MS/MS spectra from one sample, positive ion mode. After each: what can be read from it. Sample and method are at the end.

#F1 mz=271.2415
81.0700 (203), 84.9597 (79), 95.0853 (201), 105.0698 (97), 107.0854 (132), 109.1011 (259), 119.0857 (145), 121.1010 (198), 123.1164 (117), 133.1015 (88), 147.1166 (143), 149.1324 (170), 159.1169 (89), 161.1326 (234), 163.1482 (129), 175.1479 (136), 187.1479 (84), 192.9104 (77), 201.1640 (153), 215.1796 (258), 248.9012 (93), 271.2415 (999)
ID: Ion formula C20H31+; adduct and structure open. (p = 1.00). Retention time: 6.7 min.
Peaks:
  81.0700 = C6H9+
  95.0853 = C7H11+
  105.0698 = C8H9+
  107.0854 = C8H11+
  109.1011 = C8H13+
  119.0857 = C9H11+
  121.1010 = C9H13+
  123.1164 = C9H15+
  133.1015 = C10H13+
  147.1166 = C11H15+
  149.1324 = C11H17+
  159.1169 = C12H15+
  161.1326 = C12H17+
  163.1482 = C12H19+
  175.1479 = C13H19+ (C7H12 lost)
  187.1479 = C14H19+ (C6H12 lost)
  201.1640 = C15H21+ (C5H10 lost)
  215.1796 = C16H23+ (C4H8 lost)
  271.2415 = C20H31+ precursor

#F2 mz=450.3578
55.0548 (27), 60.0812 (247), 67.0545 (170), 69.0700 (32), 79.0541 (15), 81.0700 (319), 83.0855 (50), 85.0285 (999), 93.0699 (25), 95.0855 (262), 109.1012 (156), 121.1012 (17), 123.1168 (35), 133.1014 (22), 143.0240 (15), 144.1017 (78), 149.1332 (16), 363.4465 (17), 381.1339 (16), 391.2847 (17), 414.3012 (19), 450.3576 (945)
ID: [M+H]+ of CAR 20:3, C27H47NO4 (rule-based lipid annotation). Retention time: 6.7 min.
Peaks:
  60.0812 = C3H10N+
  67.0545 = C5H7+
  81.0700 = C6H9+
  83.0855 = C6H11+
  85.0285 = C4H5O2+
  95.0855 = C7H11+
  109.1012 = C8H13+
  144.1017 = C7H14NO2+
  450.3576 = C27H48NO4+ precursor

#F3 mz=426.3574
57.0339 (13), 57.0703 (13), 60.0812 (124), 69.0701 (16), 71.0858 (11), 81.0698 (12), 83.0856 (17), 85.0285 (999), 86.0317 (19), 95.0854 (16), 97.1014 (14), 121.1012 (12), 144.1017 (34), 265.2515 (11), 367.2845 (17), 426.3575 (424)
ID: Ion formula C25H48NO4+; adduct and structure open. Class: Fatty Acyls. (p = 1.00). Retention time: 6.7 min.
Peaks:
  60.0812 = C3H10N+
  85.0285 = C4H5O2+
  426.3575 = C25H48NO4+ precursor

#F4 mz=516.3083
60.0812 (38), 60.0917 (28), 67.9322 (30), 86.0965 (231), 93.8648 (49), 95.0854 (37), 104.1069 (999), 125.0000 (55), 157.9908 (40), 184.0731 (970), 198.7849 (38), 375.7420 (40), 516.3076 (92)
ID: lysophosphatidylcholine; LPC 18:4; C26H46NO7P; [M+H]+. Retention time: 6.7 min.
Peaks:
  86.0965 = C5H12N+
  104.1069 = C5H14NO+
  125.0000 = C2H6O4P+
  184.0731 = C5H15NO4P+
  516.3076 = C26H47NO7P+ precursor

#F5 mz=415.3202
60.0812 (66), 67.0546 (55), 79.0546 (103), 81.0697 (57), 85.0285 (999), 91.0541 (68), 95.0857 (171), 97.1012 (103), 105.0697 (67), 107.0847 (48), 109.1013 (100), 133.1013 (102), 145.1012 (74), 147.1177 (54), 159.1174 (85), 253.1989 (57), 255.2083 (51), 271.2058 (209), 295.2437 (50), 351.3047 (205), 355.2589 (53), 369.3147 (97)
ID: Ion formula C27H43O3+; adduct and structure open. (p = 0.98). Retention time: 6.8 min.
Peaks:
  67.0546 = C5H7+
  79.0546 = C6H7+
  81.0697 = C6H9+
  85.0285 = C4H5O2+
  91.0541 = C7H7+
  95.0857 = C7H11+
  97.1012 = C7H13+
  105.0697 = C8H9+
  107.0847 = C8H11+
  109.1013 = C8H13+
  133.1013 = C10H13+
  145.1012 = C11H13+
  147.1177 = C11H15+
  159.1174 = C12H15+
  271.2058 = C19H27O+
  351.3047 = C26H39+ (CH2O2 + H2O lost)
  369.3147 = C26H41O+ (CH2O2 lost)

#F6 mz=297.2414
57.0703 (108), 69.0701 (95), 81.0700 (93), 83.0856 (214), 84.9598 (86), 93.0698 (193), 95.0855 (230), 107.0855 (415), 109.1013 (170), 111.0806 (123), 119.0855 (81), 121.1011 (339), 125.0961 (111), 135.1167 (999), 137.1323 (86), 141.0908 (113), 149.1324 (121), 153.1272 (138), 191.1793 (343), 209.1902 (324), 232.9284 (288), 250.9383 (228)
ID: Ion formula probably C18H33O3+. (p = 0.65). Retention time: 6.9 min.
Peaks:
  57.0703 = C4H9+
  69.0701 = C5H9+
  81.0700 = C6H9+
  83.0856 = C6H11+
  93.0698 = C7H9+
  95.0855 = C7H11+
  107.0855 = C8H11+
  109.1013 = C8H13+
  111.0806 = C7H11O+
  119.0855 = C9H11+
  121.1011 = C9H13+
  125.0961 = C8H13O+
  135.1167 = C10H15+
  137.1323 = C10H17+
  141.0908 = C8H13O2+
  149.1324 = C11H17+
  153.1272 = C10H17O+
  191.1793 = C14H23+
  209.1902 = C14H25O+ (C4H8O2 lost)

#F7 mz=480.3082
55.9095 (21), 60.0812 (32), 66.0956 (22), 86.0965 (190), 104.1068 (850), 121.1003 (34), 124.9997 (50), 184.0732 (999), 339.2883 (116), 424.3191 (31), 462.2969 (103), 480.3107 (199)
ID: Ion formula C23H47NO7P+; adduct and structure open. Class: Glycerophospholipids. (p = 1.00). Retention time: 6.9 min.
Peaks:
  86.0965 = C5H12N+
  104.1068 = C5H14NO+
  124.9997 = C2H6O4P+
  184.0732 = C5H15NO4P+
  339.2883 = C21H39O3+
  462.2969 = C23H45NO6P+ (H2O lost)
  480.3107 = C23H47NO7P+ precursor

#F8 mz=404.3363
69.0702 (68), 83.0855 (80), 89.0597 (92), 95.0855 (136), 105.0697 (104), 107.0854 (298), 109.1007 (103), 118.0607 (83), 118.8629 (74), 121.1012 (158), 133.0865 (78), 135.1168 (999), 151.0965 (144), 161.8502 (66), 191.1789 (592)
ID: Ion formula probably C22H46NO5+. Another ion of the same compound would help confirm this. (p = 0.52). Retention time: 6.9 min.
Peaks:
  69.0702 = C5H9+
  83.0855 = C6H11+
  95.0855 = C7H11+
  105.0697 = C8H9+
  107.0854 = C8H11+
  109.1007 = C8H13+
  121.1012 = C9H13+
  135.1168 = C10H15+
  151.0965 = C6H15O4+
  191.1789 = C14H23+

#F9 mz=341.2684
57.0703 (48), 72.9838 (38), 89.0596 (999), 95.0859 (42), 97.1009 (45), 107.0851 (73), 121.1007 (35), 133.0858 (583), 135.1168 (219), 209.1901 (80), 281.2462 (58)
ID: Likely formula C20H36O4 ([M+H]+, ion C20H37O4+). (p = 0.76). Retention time: 6.9 min.
Peaks:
  57.0703 = C4H9+
  95.0859 = C7H11+
  97.1009 = C7H13+
  107.0851 = C8H11+
  135.1168 = C10H15+
  209.1901 = C14H25O+
  281.2462 = C18H33O2+ (C2H4O2 lost)

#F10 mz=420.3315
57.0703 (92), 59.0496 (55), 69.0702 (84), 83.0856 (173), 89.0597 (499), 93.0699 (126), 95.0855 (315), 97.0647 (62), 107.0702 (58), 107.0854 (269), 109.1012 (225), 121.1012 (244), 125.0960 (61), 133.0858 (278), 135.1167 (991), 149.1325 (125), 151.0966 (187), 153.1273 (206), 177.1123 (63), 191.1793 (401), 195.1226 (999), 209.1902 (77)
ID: Likely formula C22H42O6 ([M+NH4]+, ion C22H46NO6+). (p = 0.91). Retention time: 6.9 min.
Peaks:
  57.0703 = C4H9+
  59.0496 = C3H7O+
  69.0702 = C5H9+
  83.0856 = C6H11+
  93.0699 = C7H9+
  95.0855 = C7H11+
  97.0647 = C6H9O+
  107.0702 = C4H11O3+
  107.0854 = C8H11+
  109.1012 = C8H13+
  121.1012 = C9H13+
  125.0960 = C8H13O+
  135.1167 = C10H15+
  149.1325 = C11H17+
  151.0966 = C6H15O4+
  153.1273 = C10H17O+
  191.1793 = C14H23+
  195.1226 = C8H19O5+
  209.1902 = C14H25O+

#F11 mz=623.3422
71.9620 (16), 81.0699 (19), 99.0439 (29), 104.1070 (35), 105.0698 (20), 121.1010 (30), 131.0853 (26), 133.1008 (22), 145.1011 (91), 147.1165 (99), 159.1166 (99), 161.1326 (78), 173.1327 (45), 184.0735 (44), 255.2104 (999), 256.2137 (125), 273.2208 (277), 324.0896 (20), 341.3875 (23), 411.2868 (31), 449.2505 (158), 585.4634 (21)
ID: Likely formula C33H50O11 ([M+H]+, ion C33H51O11+). Class: Steroids and steroid derivatives. (p = 0.94). Retention time: 6.9 min.
Peaks:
  145.1011 = C11H13+
  147.1165 = C11H15+
  159.1166 = C12H15+
  161.1326 = C12H17+
  173.1327 = C13H17+
  255.2104 = C19H27+
  273.2208 = C19H29O+
Structure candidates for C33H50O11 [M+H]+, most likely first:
  CC1C2C(CC3C4CCC5CC(OC6OC(C(=O)O)C(O)C(O)C6O)CCC5(C)C4CCC32C)OC12CCC(C(=O)O)CO2 (in silico): 14%
  none of these: 86%

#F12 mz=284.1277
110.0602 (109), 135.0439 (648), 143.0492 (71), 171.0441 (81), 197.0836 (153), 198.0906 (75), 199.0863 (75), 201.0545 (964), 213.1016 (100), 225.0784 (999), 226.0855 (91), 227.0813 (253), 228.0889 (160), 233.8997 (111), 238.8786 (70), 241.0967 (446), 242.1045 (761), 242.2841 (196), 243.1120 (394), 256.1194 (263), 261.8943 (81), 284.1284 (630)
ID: Likely formula C17H17NO3 ([M+H]+, ion C17H18NO3+). Class: Benzodioxoles. (p = 0.94). Retention time: 7.0 min.
Peaks:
  110.0602 = C6H8NO+
  135.0439 = C8H7O2+
  143.0492 = C10H7O+
  171.0441 = C11H7O2+
  197.0836 = C13H11NO+•
  198.0906 = C13H12NO+ (C4H6O2 lost)
  201.0545 = C12H9O3+ (C5H9N lost)
  225.0784 = C14H11NO2+•
  226.0855 = C14H12NO2+ (C3H6O lost)
  284.1284 = C17H18NO3+ precursor
Structure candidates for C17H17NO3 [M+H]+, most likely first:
  O=C(C=CC=Cc1ccc2c(c1)OCO2)N1C=CCCC1 (in silico): 14%
  none of these: 86%

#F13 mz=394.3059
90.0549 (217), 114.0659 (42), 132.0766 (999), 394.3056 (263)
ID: Likely formula C22H39N3O3 ([M+H]+, ion C22H40N3O3+). (p = 0.96). Retention time: 7.0 min.
Peaks:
  90.0549 = C3H8NO2+
  114.0659 = C4H8N3O+
  132.0766 = C4H10N3O2+
  394.3056 = C22H40N3O3+ precursor

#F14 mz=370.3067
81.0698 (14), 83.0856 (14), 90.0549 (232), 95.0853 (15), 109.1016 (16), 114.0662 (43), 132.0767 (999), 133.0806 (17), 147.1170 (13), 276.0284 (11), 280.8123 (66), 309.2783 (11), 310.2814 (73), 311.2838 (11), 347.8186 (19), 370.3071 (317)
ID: Likely formula C20H39N3O3 ([M+H]+, ion C20H40N3O3+). Class: Carboxylic acids and derivatives. (p = 0.97). Retention time: 7.2 min.
Peaks:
  90.0549 = C3H8NO2+
  114.0662 = C4H8N3O+
  132.0767 = C4H10N3O2+
  370.3071 = C20H40N3O3+ precursor

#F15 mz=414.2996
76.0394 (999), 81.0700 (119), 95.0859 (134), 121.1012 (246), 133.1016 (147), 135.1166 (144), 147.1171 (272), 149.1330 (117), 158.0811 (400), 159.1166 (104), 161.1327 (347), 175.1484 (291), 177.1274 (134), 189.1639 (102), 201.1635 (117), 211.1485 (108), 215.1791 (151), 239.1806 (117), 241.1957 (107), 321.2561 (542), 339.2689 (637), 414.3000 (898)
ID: Neutral formula C26H43NO5 ([M+H-2H2O]+); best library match Glycoursodeoxycholic acid, SMILES CC(CCC(=O)NCC(=O)O)C1CCC2C3C(O)CC4CC(O)CCC4(C)C3CCC12C. Belongs to Lipids and lipid-like molecules / Steroids and steroid derivatives. Retention time: 7.2 min.
Peaks:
  76.0394 = C2H6NO2+
  81.0700 = C6H9+
  95.0859 = C7H11+
  121.1012 = C9H13+
  133.1016 = C10H13+
  135.1166 = C10H15+
  147.1171 = C11H15+
  149.1330 = C11H17+
  158.0811 = C7H12NO3+ from *C(C)CCC(=O)NCC(=O)O
  159.1166 = C12H15+
  161.1327 = C12H17+
  175.1484 = C13H19+
  177.1274 = C12H17O+
  189.1639 = C14H21+
  201.1635 = C15H21+
  211.1485 = C16H19+
  215.1791 = C16H23+
  241.1957 = C18H25+
  339.2689 = C24H35O+ (C2H5NO2 lost)
  414.3000 = C26H40NO3+ precursor

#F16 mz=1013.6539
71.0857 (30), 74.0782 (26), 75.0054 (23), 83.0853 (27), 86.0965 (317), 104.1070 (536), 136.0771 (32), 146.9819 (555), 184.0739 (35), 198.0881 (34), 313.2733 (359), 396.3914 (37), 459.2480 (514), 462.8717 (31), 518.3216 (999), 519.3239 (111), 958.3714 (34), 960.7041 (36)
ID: Ion formula C48H100N2NaO14P2+; adduct and structure open. Class: Glycerophospholipids. (p = 0.99). Retention time: 7.3 min.
Peaks:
  86.0965 = C5H12N+
  104.1070 = C5H14NO+
  146.9819 = C2H5NaO4P+

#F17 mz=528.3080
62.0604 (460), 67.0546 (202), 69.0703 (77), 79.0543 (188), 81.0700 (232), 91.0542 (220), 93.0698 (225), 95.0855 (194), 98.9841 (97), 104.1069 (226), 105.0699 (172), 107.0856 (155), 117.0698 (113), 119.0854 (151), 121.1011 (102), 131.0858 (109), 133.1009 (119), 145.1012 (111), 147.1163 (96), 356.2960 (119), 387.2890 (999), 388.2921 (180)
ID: [M+H]+ of LPE 22:5, C27H46NO7P (rule-based lipid annotation). Retention time: 7.4 min.
Peaks:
  62.0604 = C2H8NO+
  67.0546 = C5H7+
  69.0703 = C5H9+
  79.0543 = C6H7+
  81.0700 = C6H9+
  91.0542 = C7H7+
  93.0698 = C7H9+
  95.0855 = C7H11+
  98.9841 = H4O4P+
  105.0699 = C8H9+
  107.0856 = C8H11+
  117.0698 = C9H9+
  119.0854 = C9H11+
  121.1011 = C9H13+
  131.0858 = C10H11+
  133.1009 = C10H13+
  145.1012 = C11H13+
  147.1163 = C11H15+
  356.2960 = C24H38NO+
  387.2890 = C25H39O3+

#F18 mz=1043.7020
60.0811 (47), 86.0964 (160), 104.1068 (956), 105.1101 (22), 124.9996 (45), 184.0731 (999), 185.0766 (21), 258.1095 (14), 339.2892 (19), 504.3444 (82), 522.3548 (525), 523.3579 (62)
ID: Ion formula C52H105N2O14P2+; adduct and structure open. Class: Glycerophospholipids. (p = 0.99). Retention time: 7.6 min.
Peaks:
  60.0811 = C3H10N+
  86.0964 = C5H12N+
  104.1068 = C5H14NO+
  124.9996 = C2H6O4P+
  184.0731 = C5H15NO4P+
  504.3444 = C26H51NO6P+

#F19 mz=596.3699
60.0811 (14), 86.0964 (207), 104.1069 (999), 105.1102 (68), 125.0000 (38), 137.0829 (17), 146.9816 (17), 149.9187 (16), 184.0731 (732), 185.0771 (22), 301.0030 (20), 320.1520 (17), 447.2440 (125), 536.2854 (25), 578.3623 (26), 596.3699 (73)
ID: LPC 24:6, C32H54NO7P, [M+H]+; lysophosphatidylcholine by its class-specific fragments. Retention time: 7.7 min.
Peaks:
  86.0964 = C5H12N+
  104.1069 = C5H14NO+
  184.0731 = C5H15NO4P+
  596.3699 = C32H55NO7P+ precursor

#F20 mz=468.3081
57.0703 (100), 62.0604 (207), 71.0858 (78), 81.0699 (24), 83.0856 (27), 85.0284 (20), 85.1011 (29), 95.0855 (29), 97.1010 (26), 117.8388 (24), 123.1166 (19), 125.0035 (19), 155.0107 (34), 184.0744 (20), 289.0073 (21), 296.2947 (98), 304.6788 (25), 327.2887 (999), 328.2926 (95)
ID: [M+H]+ of LPE 17:0, C22H46NO7P (rule-based lipid annotation). Retention time: 7.7 min.
Peaks:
  57.0703 = C4H9+
  62.0604 = C2H8NO+
  71.0858 = C5H11+
  296.2947 = C19H38NO+
  327.2887 = C20H39O3+

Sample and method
Species: Homo sapiens
MS platform: Q Exactive
Sample: method: Luna 1.6 um C18 PS; dose: dilution factor 1; material: serum (NIST SRM 1950); extract: 80% ethanol
Title: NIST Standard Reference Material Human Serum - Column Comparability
